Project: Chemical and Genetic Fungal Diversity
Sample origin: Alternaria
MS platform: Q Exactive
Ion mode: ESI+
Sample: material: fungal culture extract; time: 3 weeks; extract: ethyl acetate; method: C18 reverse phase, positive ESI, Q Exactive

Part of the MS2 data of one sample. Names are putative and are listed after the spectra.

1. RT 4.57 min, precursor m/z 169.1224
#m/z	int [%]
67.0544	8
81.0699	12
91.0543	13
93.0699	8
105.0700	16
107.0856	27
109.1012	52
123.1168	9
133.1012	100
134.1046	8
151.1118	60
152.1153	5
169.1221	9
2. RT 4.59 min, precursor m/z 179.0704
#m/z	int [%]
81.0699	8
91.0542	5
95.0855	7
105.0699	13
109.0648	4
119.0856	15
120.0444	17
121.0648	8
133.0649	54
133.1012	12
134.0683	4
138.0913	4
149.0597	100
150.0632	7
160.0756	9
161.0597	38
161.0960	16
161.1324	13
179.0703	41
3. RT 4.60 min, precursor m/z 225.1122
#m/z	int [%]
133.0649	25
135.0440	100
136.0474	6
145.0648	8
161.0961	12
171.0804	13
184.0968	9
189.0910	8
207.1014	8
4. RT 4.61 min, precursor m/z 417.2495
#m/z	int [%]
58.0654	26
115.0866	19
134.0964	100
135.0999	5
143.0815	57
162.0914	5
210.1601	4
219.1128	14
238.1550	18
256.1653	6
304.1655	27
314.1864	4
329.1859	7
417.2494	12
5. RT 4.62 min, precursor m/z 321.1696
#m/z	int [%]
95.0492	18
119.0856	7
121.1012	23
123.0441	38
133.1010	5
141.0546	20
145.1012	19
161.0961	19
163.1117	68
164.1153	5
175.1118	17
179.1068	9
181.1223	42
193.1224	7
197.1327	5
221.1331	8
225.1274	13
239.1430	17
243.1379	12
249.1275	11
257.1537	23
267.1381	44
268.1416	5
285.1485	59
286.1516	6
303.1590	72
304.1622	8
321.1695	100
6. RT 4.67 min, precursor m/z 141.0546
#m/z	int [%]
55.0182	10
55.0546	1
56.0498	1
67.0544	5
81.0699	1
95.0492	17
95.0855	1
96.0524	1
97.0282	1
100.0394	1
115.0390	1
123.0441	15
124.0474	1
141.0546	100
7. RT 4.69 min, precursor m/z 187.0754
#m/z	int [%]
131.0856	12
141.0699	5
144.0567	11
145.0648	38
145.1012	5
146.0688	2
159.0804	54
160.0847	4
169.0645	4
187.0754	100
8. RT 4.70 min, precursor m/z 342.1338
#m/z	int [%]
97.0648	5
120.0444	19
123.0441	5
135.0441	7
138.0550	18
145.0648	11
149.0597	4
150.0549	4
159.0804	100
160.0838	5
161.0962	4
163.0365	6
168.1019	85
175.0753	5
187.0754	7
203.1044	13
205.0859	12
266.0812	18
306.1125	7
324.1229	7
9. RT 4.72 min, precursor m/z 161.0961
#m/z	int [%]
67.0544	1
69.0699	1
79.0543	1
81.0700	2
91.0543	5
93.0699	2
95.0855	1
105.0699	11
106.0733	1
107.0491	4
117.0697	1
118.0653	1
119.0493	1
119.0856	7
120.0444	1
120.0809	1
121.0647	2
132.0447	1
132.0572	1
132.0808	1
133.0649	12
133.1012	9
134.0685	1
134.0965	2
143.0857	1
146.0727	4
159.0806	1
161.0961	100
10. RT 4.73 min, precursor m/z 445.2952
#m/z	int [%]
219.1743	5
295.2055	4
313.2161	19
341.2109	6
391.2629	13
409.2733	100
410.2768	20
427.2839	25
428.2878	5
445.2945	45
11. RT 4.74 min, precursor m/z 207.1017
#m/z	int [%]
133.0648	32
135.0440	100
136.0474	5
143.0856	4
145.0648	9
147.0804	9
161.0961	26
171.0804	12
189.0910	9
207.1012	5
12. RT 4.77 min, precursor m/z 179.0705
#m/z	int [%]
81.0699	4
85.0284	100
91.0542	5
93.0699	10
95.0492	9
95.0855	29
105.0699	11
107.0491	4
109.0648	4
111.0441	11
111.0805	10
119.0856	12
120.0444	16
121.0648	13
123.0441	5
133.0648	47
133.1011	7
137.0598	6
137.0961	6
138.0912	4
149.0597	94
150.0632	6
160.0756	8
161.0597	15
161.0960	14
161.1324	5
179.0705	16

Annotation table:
1 (169.1224): Composition C10H17O2+; not identified further.
Assigned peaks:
m/z 67.0544 C5H7+
m/z 81.0699 C6H9+ (loss of C4H8O2)
m/z 91.0543 C7H7+ (loss of C3H10O2)
m/z 93.0699 C7H9+ (loss of C3H8O2)
m/z 105.0700 C8H9+ (loss of C2H8O2)
m/z 107.0856 C8H11+ (loss of C2H6O2)
m/z 109.1012 C8H13+ (loss of C2H4O2)
m/z 123.1168 C9H15+ (loss of CH2O2)
m/z 133.1012 C10H13+ (loss of 2 H2O)
m/z 151.1118 C10H15O+ (loss of H2O)
m/z 169.1221 C10H17O2+ (precursor)
2 (179.0704): Composition C10H11O3+; not identified further.
Assigned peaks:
m/z 81.0699 C6H9+ (loss of C4H2O3)
m/z 91.0542 C7H7+ (loss of C3H4O3)
m/z 95.0855 C7H11+ (loss of C3O3)
m/z 105.0699 C8H9+ (loss of C2H2O3)
m/z 109.0648 C7H9O+ (loss of C3H2O2)
m/z 121.0648 C8H9O+ (loss of C2H2O2)
m/z 133.0649 C9H9O+ (loss of CH2O2)
m/z 149.0597 C9H9O2+ (loss of CH2O)
m/z 161.0597 C10H9O2+ (loss of H2O)
m/z 179.0703 C10H11O3+ (precursor)
3 (225.1122): Likely formula C12H16O4 ([M+H]+, ion C12H17O4+).
Structure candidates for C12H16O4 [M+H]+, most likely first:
1-(1,3-Dihydro-4-hydroxy-1-isobenzofuran, CC(O)C(O)CC1OCc2c(O)cccc21 0.31
Vaccinol L, CC(O)C(O)CCc1cccc(O)c1C=O 0.12
Xylarinol B, CC(O)C1CC(O)c2cccc(O)c2CO1 0.06
other 0.51
Assigned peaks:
m/z 133.0649 C9H9O+ (loss of C3H8O3)
m/z 135.0440 C8H7O2+ (loss of C4H10O2)
m/z 145.0648 C10H9O+ (loss of C2H8O3)
m/z 161.0961 C11H13O+ (loss of CH2O2 + H2O)
m/z 171.0804 C12H11O+ (loss of 3 H2O)
m/z 189.0910 C12H13O2+ (loss of 2 H2O)
m/z 207.1014 C12H15O3+ (loss of H2O)
4 (417.2495): Likely formula C22H32N4O4 ([M+H]+, ion C22H33N4O4+).
Structure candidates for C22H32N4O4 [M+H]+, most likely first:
CC(C)CC1N=C(O)C(C)N(C)C(=O)CN=C(O)C(Cc2ccccc2)N(C)C1=O 0.14
CC(C)CC1NC(=O)C(Cc2ccccc2)N(C)C(=O)CNC(=O)C(C)N(C)C1=O (in silico) 0.03
other 0.83
Assigned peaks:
m/z 58.0654 C3H8N+
m/z 115.0866 C5H11N2O+
m/z 134.0964 C9H12N+
m/z 143.0815 C6H11N2O2+
m/z 162.0914 C10H12NO+
m/z 210.1601 C11H20N3O+
m/z 219.1128 C12H15N2O2+
m/z 238.1550 C12H20N3O2+
m/z 256.1653 C12H22N3O3+
m/z 304.1655 C16H22N3O3+
m/z 314.1864 C18H24N3O2+
m/z 329.1859 C19H25N2O3+ (loss of C3H8N2O)
m/z 417.2494 C22H33N4O4+ (precursor)
5 (321.1696): Composition C18H25O5+; not identified further.
Assigned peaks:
m/z 95.0492 C6H7O+
m/z 119.0856 C9H11+
m/z 123.0441 C7H7O2+
m/z 133.1010 C10H13+
m/z 141.0546 C7H9O3+
m/z 145.1012 C11H13+
m/z 161.0961 C11H13O+
m/z 163.1117 C11H15O+
m/z 175.1118 C12H15O+
m/z 179.1068 C11H15O2+
m/z 181.1223 C11H17O2+
m/z 193.1224 C12H17O2+
m/z 197.1327 C15H17+
m/z 221.1331 C17H17+
m/z 225.1274 C16H17O+ (loss of C2H8O4)
m/z 239.1430 C17H19O+ (loss of CH6O4)
m/z 243.1379 C16H19O2+ (loss of C2H6O3)
m/z 249.1275 C18H17O+ (loss of H8O4)
m/z 257.1537 C17H21O2+ (loss of CH2O2 + H2O)
m/z 267.1381 C18H19O2+ (loss of 3 H2O)
m/z 285.1485 C18H21O3+ (loss of 2 H2O)
m/z 303.1590 C18H23O4+ (loss of H2O)
m/z 321.1695 C18H25O5+ (precursor)
6 (141.0546): Composition C7H9O3+; not identified further.
Assigned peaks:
m/z 55.0182 C3H3O+ (loss of C4H6O2)
m/z 55.0546 C4H7+ (loss of C3H2O3)
m/z 67.0544 C5H7+ (loss of C2H2O3)
m/z 95.0492 C6H7O+ (loss of CH2O2)
m/z 97.0282 C5H5O2+ (loss of C2H4O)
m/z 115.0390 C5H7O3+ (loss of C2H2)
m/z 123.0441 C7H7O2+ (loss of H2O)
m/z 141.0546 C7H9O3+ (precursor)
7 (187.0754): Composition C12H11O2+; not identified further. May be an in-source fragment.
Assigned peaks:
m/z 131.0856 C10H11+ (loss of C2O2)
m/z 141.0699 C11H9+ (loss of CH2O2)
m/z 144.0567 C10H8O+•
m/z 145.0648 C10H9O+ (loss of C2H2O)
m/z 159.0804 C11H11O+ (loss of CO)
m/z 169.0645 C12H9O+ (loss of H2O)
m/z 187.0754 C12H11O2+ (precursor)
8 (342.1338): Tentative composition C19H20NO5+.
Assigned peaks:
m/z 97.0648 C6H9O+
m/z 120.0444 C7H6NO+
m/z 123.0441 C7H7O2+
m/z 135.0441 C8H7O2+
m/z 138.0550 C7H8NO2+
m/z 145.0648 C10H9O+
m/z 149.0597 C9H9O2+
m/z 150.0549 C8H8NO2+
m/z 159.0804 C11H11O+
m/z 161.0962 C11H13O+
m/z 168.1019 C9H14NO2+
m/z 175.0753 C11H11O2+
m/z 187.0754 C12H11O2+
m/z 205.0859 C12H13O3+
m/z 266.0812 C16H12NO3+ (loss of C3H8O2)
m/z 306.1125 C19H16NO3+ (loss of 2 H2O)
m/z 324.1229 C19H18NO4+ (loss of H2O)
9 (161.0961): Composition C11H13O+; not identified further.
Assigned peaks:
m/z 67.0544 C5H7+ (loss of C6H6O)
m/z 69.0699 C5H9+ (loss of C6H4O)
m/z 79.0543 C6H7+ (loss of C5H6O)
m/z 81.0700 C6H9+ (loss of C5H4O)
m/z 91.0543 C7H7+ (loss of C4H6O)
m/z 93.0699 C7H9+ (loss of C4H4O)
m/z 95.0855 C7H11+ (loss of C4H2O)
m/z 105.0699 C8H9+ (loss of C3H4O)
m/z 107.0491 C7H7O+ (loss of C4H6)
m/z 117.0697 C9H9+ (loss of C2H4O)
m/z 119.0493 C8H7O+ (loss of C3H6)
m/z 119.0856 C9H11+ (loss of C2H2O)
m/z 121.0647 C8H9O+ (loss of C3H4)
m/z 132.0572 C9H8O+•
m/z 133.0649 C9H9O+ (loss of C2H4)
m/z 133.1012 C10H13+ (loss of CO)
m/z 143.0857 C11H11+ (loss of H2O)
m/z 146.0727 C10H10O+•
m/z 161.0961 C11H13O+ (precursor)
10 (445.2952): Likely formula C27H40O5 ([M+H]+, ion C27H41O5+).
Assigned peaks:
m/z 219.1743 C15H23O+
m/z 295.2055 C21H27O+
m/z 313.2161 C21H29O2+
m/z 341.2109 C22H29O3+
m/z 391.2629 C27H35O2+ (loss of 3 H2O)
m/z 409.2733 C27H37O3+ (loss of 2 H2O)
m/z 427.2839 C27H39O4+ (loss of H2O)
m/z 445.2945 C27H41O5+ (precursor)
11 (207.1017): Composition C12H15O3+; not identified further.
Structure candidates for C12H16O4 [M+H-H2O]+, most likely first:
1-(1,3-Dihydro-4-hydroxy-1-isobenzofuran, CC(O)C(O)CC1OCc2c(O)cccc21 0.10
other 0.90
Assigned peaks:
m/z 133.0648 C9H9O+ (loss of C3H6O2)
m/z 135.0440 C8H7O2+ (loss of C4H8O)
m/z 143.0856 C11H11+ (loss of CH2O2 + H2O)
m/z 145.0648 C10H9O+ (loss of C2H6O2)
m/z 147.0804 C10H11O+ (loss of C2H4O2)
m/z 161.0961 C11H13O+ (loss of CH2O2)
m/z 171.0804 C12H11O+ (loss of 2 H2O)
m/z 189.0910 C12H13O2+ (loss of H2O)
m/z 207.1012 C12H15O3+ (precursor)
12 (179.0705): Likely formula C10H10O3 ([M+H]+, ion C10H11O3+).
Assigned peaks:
m/z 81.0699 C6H9+ (loss of C4H2O3)
m/z 85.0284 C4H5O2+ (loss of C6H6O)
m/z 91.0542 C7H7+ (loss of C3H4O3)
m/z 93.0699 C7H9+ (loss of C3H2O3)
m/z 95.0492 C6H7O+ (loss of C4H4O2)
m/z 95.0855 C7H11+ (loss of C3O3)
m/z 105.0699 C8H9+ (loss of C2H2O3)
m/z 107.0491 C7H7O+ (loss of C3H4O2)
m/z 109.0648 C7H9O+ (loss of C3H2O2)
m/z 111.0441 C6H7O2+ (loss of C4H4O)
m/z 121.0648 C8H9O+ (loss of C2H2O2)
m/z 123.0441 C7H7O2+ (loss of C3H4O)
m/z 133.0648 C9H9O+ (loss of CH2O2)
m/z 137.0598 C8H9O2+ (loss of C2H2O)
m/z 149.0597 C9H9O2+ (loss of CH2O)
m/z 161.0597 C10H9O2+ (loss of H2O)
m/z 179.0705 C10H11O3+ (precursor)
